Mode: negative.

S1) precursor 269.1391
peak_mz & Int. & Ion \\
143.071 & 100 & C7H11O3- loss of C7H10O2 \\
57.035 & 73 & C3H5O- \\
121.020 & 68 &  \\
73.006 & 65 &  \\
Result: The ion is C14H21O5-. Elutes at 257 s. Energy setting: 30.

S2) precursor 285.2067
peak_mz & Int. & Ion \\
285.208 & 100 & C16H29O4- (precursor) \\
59.014 & 87 & C2H3O2- \\
87.009 & 43 & C3H3O3- loss of C13H26O \\
Result: The ion is C16H29O4-. Elutes at 257 s. Energy setting: 30.

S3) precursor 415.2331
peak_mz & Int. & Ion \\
59.014 & 100 & C2H3O2- \\
Result: The ion is C21H35O8-. Elutes at 257 s. Energy setting: 30.
Ranked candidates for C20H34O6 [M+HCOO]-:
  Platenolide II, CCC1CC(C)C(O)C=CC=CCC(C)OC(=O)CC(O)C(OC)C1O 0.17
  something else 0.83

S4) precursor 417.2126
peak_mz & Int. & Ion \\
59.014 & 100 & C2H3O2- \\
113.061 & 11 & C6H9O2- \\
334.220 & 10 &  \\
120.842 & 10 &  \\
148.974 & 9 & C3HO7- \\
374.404 & 9 &  \\
97.064 & 9 &  \\
86.059 & 9 &  \\
Result: The ion is C20H33O9-. Elutes at 258 s. Energy setting: 30.

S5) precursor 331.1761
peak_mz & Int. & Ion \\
59.014 & 100 & C2H3O2- \\
331.178 & 24 & C16H27O7- (precursor) \\
271.119 & 14 & C13H19O6- loss of C3H8O \\
87.009 & 11 & C3H3O3- \\
133.854 & 8 &  \\
Result: The ion is C16H27O7-. Elutes at 258 s. Energy setting: 30.

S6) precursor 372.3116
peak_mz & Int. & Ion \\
59.014 & 100 & C2H3O2- \\
60.018 & 28 &  \\
78.077 & 27 &  \\
101.862 & 25 &  \\
Result: The ion is C21H42NO4-. Elutes at 258 s. Energy setting: 30.

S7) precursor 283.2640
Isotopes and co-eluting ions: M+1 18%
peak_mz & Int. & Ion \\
283.264 & 100 & C18H35O2- (precursor) \\
83.050 & 3 & C5H7O- \\
201.025 & 2 &  \\
60.008 & 2 &  \\
99.045 & 2 & C5H7O2- loss of C13H28 \\
Result: The ion is C18H35O2-. Elutes at 259 s. Energy setting: 30.

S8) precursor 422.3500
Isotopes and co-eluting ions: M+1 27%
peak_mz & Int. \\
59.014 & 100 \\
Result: No annotation. Elutes at 259 s. Energy setting: 30.

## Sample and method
Organism or sample type: Caenorhabditis elegans
Acquired on: Thermo Orbitrap ID-X Tribrid
Genotype: wild type
Time: day 1 adult
Material: whole worms (day 1 adults)
Medium: NGM plates with OP50, 51 mM NaCl
Method: negative mode lipidomics, C18
Run details: sample source: C.Elegans tissue
Study: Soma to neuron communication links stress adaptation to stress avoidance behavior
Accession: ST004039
